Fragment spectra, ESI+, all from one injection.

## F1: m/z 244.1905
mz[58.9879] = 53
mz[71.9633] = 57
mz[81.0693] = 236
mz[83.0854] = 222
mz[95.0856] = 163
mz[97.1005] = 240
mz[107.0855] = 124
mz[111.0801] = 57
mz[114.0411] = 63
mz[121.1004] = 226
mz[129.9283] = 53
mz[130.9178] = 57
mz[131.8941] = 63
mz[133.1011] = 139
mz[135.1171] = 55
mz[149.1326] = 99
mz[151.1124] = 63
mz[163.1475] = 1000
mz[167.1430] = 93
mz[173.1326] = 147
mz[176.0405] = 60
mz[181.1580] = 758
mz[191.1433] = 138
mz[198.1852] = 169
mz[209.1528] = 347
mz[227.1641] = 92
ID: The ion is C13H26NO3+. Eluted at 10.7 min.
Peak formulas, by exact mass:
  81.0693: C6H9+
  83.0854: C6H11+
  95.0856: C7H11+
  97.1005: C7H13+
  107.0855: C8H11+
  111.0801: C7H11O+
  121.1004: C9H13+
  133.1011: C10H13+
  135.1171: C10H15+
  149.1326: C11H17+ (C2H9NO3 lost)
  163.1475: C12H19+ (CH7NO3 lost)
  167.1430: C11H19O+ (C2H7NO2 lost)
  173.1326: C13H17+ (H9NO3 lost)
  181.1580: C12H21O+ (CH5NO2 lost)
  198.1852: C12H24NO+ (CH2O2 lost)
  209.1528: C13H21O2+ (H2O + NH3 lost)

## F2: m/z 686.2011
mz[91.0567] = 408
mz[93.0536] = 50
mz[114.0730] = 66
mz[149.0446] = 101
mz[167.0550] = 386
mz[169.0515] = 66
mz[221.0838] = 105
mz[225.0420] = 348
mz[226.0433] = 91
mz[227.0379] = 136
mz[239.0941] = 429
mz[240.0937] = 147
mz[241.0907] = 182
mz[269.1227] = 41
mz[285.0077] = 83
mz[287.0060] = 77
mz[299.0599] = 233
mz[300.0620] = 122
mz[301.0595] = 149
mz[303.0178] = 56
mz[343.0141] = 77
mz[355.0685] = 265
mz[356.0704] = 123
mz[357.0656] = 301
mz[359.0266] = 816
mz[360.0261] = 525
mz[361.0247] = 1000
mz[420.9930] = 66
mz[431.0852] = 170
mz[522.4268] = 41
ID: Unknown. Eluted at 12.0 min.

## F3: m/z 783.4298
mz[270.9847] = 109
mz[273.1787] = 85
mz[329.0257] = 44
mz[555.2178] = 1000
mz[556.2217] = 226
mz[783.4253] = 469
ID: Unassigned. Eluted at 12.2 min.

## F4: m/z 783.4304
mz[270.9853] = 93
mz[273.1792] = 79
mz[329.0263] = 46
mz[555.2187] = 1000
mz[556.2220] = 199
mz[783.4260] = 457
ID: Unknown. Eluted at 12.1 min.

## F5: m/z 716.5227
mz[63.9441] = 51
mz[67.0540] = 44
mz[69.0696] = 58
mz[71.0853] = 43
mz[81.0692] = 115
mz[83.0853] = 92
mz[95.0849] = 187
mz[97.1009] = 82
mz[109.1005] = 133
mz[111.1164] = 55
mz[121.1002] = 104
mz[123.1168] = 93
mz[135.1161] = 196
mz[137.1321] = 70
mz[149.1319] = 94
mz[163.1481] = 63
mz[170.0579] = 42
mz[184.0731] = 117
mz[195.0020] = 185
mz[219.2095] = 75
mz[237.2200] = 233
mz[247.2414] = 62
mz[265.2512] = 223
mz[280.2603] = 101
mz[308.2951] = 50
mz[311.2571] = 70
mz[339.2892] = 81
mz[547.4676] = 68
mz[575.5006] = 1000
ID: The ion is C39H75NO8P+. Likely class: Glycerophospholipids. Eluted at 10.5 min.
Peak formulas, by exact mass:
  67.0540: C5H7+
  69.0696: C5H9+
  71.0853: C5H11+
  81.0692: C6H9+
  83.0853: C6H11+
  95.0849: C7H11+
  97.1009: C7H13+
  109.1005: C8H13+
  111.1164: C8H15+
  121.1002: C9H13+
  123.1168: C9H15+
  135.1161: C10H15+
  137.1321: C10H17+
  149.1319: C11H17+
  163.1481: C12H19+
  170.0579: C4H13NO4P+
  184.0731: C5H15NO4P+
  219.2095: C16H27+
  237.2200: C16H29O+
  247.2414: C18H31+
  265.2512: C18H33O+
  311.2571: C19H35O3+
  575.5006: C37H67O4+

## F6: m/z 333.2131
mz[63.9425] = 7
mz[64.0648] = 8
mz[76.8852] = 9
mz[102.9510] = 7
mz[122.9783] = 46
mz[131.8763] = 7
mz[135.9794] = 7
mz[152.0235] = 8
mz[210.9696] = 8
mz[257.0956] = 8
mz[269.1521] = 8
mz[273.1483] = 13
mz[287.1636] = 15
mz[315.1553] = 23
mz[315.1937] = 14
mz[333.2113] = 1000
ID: No annotation. Eluted at 9.9 min.

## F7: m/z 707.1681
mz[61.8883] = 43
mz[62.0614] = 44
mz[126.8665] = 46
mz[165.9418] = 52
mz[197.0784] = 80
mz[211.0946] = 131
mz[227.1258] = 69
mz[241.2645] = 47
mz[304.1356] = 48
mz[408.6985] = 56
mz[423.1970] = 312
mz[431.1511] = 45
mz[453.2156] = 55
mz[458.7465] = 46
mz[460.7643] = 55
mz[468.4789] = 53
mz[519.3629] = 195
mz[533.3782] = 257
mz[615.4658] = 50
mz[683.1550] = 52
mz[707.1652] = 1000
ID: No annotation. Eluted at 11.3 min.

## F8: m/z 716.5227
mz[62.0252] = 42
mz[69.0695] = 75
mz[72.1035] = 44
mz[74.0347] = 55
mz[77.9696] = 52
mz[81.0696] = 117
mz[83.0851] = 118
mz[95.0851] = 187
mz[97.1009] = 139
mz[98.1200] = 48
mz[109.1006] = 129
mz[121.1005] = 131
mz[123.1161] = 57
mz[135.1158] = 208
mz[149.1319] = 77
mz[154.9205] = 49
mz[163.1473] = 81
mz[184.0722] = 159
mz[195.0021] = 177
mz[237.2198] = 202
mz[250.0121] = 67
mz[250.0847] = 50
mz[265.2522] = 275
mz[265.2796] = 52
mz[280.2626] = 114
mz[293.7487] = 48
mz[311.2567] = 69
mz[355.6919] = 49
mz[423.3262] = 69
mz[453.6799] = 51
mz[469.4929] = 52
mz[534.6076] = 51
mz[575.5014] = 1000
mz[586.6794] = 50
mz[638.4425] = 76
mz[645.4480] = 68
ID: The ion is C39H75NO8P+. Likely class: Glycerophospholipids. Eluted at 10.1 min.
Peak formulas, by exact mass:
  69.0695: C5H9+
  81.0696: C6H9+
  83.0851: C6H11+
  95.0851: C7H11+
  97.1009: C7H13+
  109.1006: C8H13+
  121.1005: C9H13+
  123.1161: C9H15+
  135.1158: C10H15+
  149.1319: C11H17+
  163.1473: C12H19+
  184.0722: C5H15NO4P+
  237.2198: C16H29O+
  250.0847: C16H12NO2+
  265.2522: C18H33O+
  280.2626: C18H34NO+
  311.2567: C19H35O3+
  575.5014: C37H67O4+

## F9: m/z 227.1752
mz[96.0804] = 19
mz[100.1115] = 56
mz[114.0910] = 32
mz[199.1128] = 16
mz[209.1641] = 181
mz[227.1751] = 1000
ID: The ion is C12H23N2O2+. Eluted at 9.8 min.
Peak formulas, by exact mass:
  96.0804: C6H10N+
  100.1115: C6H14N+
  114.0910: C6H12NO+
  209.1641: C12H21N2O+ (H2O lost)
  227.1751: precursor

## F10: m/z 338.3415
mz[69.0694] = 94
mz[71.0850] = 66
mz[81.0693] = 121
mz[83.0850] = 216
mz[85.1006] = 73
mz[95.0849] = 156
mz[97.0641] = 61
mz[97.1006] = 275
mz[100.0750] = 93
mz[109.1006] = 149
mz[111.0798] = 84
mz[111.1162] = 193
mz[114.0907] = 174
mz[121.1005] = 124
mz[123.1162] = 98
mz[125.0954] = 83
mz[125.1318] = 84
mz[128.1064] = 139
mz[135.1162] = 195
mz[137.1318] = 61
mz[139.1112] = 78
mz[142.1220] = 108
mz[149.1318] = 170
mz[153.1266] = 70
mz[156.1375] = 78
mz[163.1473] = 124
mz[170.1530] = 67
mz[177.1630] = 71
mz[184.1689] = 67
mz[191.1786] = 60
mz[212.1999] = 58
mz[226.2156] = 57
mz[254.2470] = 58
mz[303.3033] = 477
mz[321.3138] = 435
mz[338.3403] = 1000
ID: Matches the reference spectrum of FA 22:1 amide: C22H43NO, ion [M+H]+. Belongs to fatty acid amide. Eluted at 11.5 min.
Peak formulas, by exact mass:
  69.0694: C5H9+
  71.0850: C5H11+
  81.0693: C6H9+
  83.0850: C6H11+
  85.1006: C6H13+
  95.0849: C7H11+
  97.0641: C6H9O+
  97.1006: C7H13+
  100.0750: C5H10NO+
  109.1006: C8H13+
  111.0798: C7H11O+
  111.1162: C8H15+
  114.0907: C6H12NO+
  121.1005: C9H13+
  123.1162: C9H15+
  125.0954: C8H13O+
  125.1318: C9H17+
  128.1064: C7H14NO+
  135.1162: C10H15+
  137.1318: C10H17+
  139.1112: C9H15O+
  142.1220: C8H16NO+
  149.1318: C11H17+
  153.1266: C10H17O+
  156.1375: C9H18NO+
  163.1473: C12H19+
  170.1530: C10H20NO+
  177.1630: C13H21+
  184.1689: C11H22NO+
  212.1999: C13H26NO+
  226.2156: C14H28NO+
  303.3033: C22H39+ (H2O + NH3 lost)
  321.3138: C22H41O+ (NH3 lost)
  338.3403: precursor

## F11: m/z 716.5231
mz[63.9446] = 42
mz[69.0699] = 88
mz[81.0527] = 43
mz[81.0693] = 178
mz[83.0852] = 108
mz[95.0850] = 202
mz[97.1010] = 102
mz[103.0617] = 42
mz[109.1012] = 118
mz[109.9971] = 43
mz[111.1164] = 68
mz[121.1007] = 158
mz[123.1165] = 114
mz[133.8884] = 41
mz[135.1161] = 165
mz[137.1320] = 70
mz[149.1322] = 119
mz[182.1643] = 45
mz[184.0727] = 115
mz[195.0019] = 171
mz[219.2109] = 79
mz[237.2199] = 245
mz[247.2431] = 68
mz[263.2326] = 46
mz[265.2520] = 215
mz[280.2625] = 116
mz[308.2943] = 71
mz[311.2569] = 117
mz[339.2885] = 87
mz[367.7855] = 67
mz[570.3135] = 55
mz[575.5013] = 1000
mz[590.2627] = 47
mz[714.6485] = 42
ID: The ion is C39H75NO8P+. Likely class: Glycerophospholipids. Eluted at 10.2 min.
Peak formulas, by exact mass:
  69.0699: C5H9+
  81.0693: C6H9+
  83.0852: C6H11+
  95.0850: C7H11+
  97.1010: C7H13+
  109.1012: C8H13+
  111.1164: C8H15+
  121.1007: C9H13+
  123.1165: C9H15+
  135.1161: C10H15+
  137.1320: C10H17+
  149.1322: C11H17+
  184.0727: C5H15NO4P+
  237.2199: C16H29O+
  265.2520: C18H33O+
  280.2625: C18H34NO+
  308.2943: C20H38NO+
  311.2569: C19H35O3+
  339.2885: C21H39O3+
  575.5013: C37H67O4+

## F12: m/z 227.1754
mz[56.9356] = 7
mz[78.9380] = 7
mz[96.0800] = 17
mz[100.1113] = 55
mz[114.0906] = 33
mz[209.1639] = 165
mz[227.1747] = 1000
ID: Ion C12H23N2O2+, likely [M+H]+ of C12H22N2O2; structure open. Eluted at 9.8 min.
Possible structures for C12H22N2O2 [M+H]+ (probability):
  1,8-diazacyclotetradeca-7,14-diene-7,14-diol, OC1=NCCCCCC(O)=NCCCCC1: 25%
  1,8-diazacyclotetradecane-2,7-dione, O=C1CCCCC(=O)NCCCCCCN1: 11%
  6-(3,4,5,6-tetrahydro-2H-azepin-7-ylamino)hexanoic acid, O=C(O)CCCCCNC1=NCCCCC1: 6%
  none of these: 58%
Peak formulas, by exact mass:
  96.0800: C6H10N+
  100.1113: C6H14N+
  114.0906: C6H12NO+
  209.1639: C12H21N2O+ (H2O lost)
  227.1747: precursor

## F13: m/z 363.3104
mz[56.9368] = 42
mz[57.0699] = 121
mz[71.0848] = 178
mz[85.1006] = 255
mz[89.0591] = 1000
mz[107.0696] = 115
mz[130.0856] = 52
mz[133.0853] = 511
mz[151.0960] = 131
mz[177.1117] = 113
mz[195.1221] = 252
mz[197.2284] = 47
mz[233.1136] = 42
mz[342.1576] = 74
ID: Formula C20H42O5, ion [M+H]+. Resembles 3,6,9,12-Tetraoxatetracosan-1-ol (CCCCCCCCCCCCOCCOCCOCCOCCO) but not peak for peak; possibly an isomer. Chain isomers are possible. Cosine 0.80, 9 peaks. Eluted at 10.2 min.
Peak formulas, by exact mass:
  57.0699: C4H9+
  71.0848: C5H11+
  85.1006: C6H13+
  107.0696: C4H11O3+
  151.0960: C6H15O4+
  195.1221: C8H19O5+

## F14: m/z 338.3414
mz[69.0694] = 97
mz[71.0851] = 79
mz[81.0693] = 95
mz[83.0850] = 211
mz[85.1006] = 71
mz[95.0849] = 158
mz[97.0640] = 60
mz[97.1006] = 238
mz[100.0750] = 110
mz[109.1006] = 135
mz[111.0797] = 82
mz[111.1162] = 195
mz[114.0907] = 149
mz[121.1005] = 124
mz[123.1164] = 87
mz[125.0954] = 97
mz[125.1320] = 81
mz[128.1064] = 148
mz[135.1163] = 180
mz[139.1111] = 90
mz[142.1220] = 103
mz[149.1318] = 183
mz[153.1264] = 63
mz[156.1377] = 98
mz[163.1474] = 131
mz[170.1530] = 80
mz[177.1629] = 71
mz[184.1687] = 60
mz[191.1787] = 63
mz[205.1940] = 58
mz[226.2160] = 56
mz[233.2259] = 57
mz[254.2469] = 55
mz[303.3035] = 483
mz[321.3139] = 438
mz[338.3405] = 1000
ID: [M+H]+ of FA 22:1 amide, C22H43NO; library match, given at the level the spectrum supports. Class: fatty acid amide. Eluted at 10.9 min.
Peak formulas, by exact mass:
  69.0694: C5H9+
  71.0851: C5H11+
  81.0693: C6H9+
  83.0850: C6H11+
  85.1006: C6H13+
  95.0849: C7H11+
  97.0640: C6H9O+
  97.1006: C7H13+
  100.0750: C5H10NO+
  109.1006: C8H13+
  111.0797: C7H11O+
  111.1162: C8H15+
  114.0907: C6H12NO+
  121.1005: C9H13+
  123.1164: C9H15+
  125.0954: C8H13O+
  125.1320: C9H17+
  128.1064: C7H14NO+
  135.1163: C10H15+
  139.1111: C9H15O+
  142.1220: C8H16NO+
  149.1318: C11H17+
  153.1264: C10H17O+
  156.1377: C9H18NO+
  163.1474: C12H19+
  170.1530: C10H20NO+
  177.1629: C13H21+
  184.1687: C11H22NO+
  226.2160: C14H28NO+
  303.3035: C22H39+ (H2O + NH3 lost)
  321.3139: C22H41O+ (NH3 lost)
  338.3405: precursor

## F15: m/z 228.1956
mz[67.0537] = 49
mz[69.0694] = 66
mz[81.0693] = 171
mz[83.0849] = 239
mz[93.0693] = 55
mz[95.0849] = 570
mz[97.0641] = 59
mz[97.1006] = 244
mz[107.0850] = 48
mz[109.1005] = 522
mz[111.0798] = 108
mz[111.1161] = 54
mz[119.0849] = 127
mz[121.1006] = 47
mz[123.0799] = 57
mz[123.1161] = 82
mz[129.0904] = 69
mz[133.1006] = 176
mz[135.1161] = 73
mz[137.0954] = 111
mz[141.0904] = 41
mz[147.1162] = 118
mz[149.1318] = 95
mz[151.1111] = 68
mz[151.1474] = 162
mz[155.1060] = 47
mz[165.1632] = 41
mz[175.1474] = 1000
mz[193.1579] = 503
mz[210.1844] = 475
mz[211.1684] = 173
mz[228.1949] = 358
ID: The ion is C13H26NO2+. Likely class: Fatty Acyls. Eluted at 10.8 min.
Peak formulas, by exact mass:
  67.0537: C5H7+
  69.0694: C5H9+
  81.0693: C6H9+
  83.0849: C6H11+
  93.0693: C7H9+
  95.0849: C7H11+
  97.0641: C6H9O+
  97.1006: C7H13+
  107.0850: C8H11+
  109.1005: C8H13+
  111.0798: C7H11O+
  111.1161: C8H15+
  119.0849: C9H11+
  121.1006: C9H13+
  123.0799: C8H11O+
  123.1161: C9H15+
  129.0904: C7H13O2+ (C6H13N lost)
  133.1006: C10H13+ (C3H13NO2 lost)
  135.1161: C10H15+ (C3H11NO2 lost)
  141.0904: C8H13O2+ (C5H13N lost)
  147.1162: C11H15+ (C2H11NO2 lost)
  149.1318: C11H17+ (C2H9NO2 lost)
  151.1111: C10H15O+ (C3H11NO lost)
  151.1474: C11H19+ (C2H7NO2 lost)
  155.1060: C9H15O2+ (C4H11N lost)
  165.1632: C12H21+ (CH5NO2 lost)
  175.1474: C13H19+ (2 H2O + NH3 lost)
  193.1579: C13H21O+ (H2O + NH3 lost)
  210.1844: C13H24NO+ (H2O lost)
  211.1684: C13H23O2+ (NH3 lost)
  228.1949: precursor

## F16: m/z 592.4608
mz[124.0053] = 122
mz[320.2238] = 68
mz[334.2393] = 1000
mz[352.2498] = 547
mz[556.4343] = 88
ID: Ion C32H66NO6S+, likely [M+H]+ of C32H65NO6S; structure open. Likely class: Fatty Acyls. Eluted at 9.6 min.
Possible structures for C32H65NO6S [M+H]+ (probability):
  CC(C)CCCCCCCCCCCC(O)C(CS(=O)(=O)O)NC(=O)C(O)CCCCCCCCCCC(C)C: 23%
  CCCCCCCCCCCCCCC(O)C(CS(=O)(=O)O)NC(=O)C(O)CCCCCCCCCCCCC: 3%
  none of these: 74%
Peak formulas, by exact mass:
  124.0053: C2H6NO3S+
  320.2238: C16H34NO3S+
  334.2393: C17H36NO3S+
  352.2498: C17H38NO4S+

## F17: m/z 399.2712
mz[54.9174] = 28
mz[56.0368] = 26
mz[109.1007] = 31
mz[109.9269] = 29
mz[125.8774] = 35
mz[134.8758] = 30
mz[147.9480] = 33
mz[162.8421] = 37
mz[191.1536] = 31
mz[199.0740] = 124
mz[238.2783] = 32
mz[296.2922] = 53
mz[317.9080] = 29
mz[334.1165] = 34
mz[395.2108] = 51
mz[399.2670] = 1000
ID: Unknown. Eluted at 9.8 min.

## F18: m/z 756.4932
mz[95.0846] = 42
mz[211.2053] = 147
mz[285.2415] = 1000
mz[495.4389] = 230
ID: SQDG 14:0_14:0, C37H70O12S, [M+NH4]+; sulfoquinovosyldiacylglycerol by its class-specific fragments. Eluted at 12.2 min.
Peak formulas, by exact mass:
  95.0846: C7H11+
  211.2053: C14H27O+
  285.2415: C17H33O3+
  495.4389: C31H59O4+

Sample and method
Acquired on: LTQ Orbitrap Elite
This injection: run type: pooled QC
Title: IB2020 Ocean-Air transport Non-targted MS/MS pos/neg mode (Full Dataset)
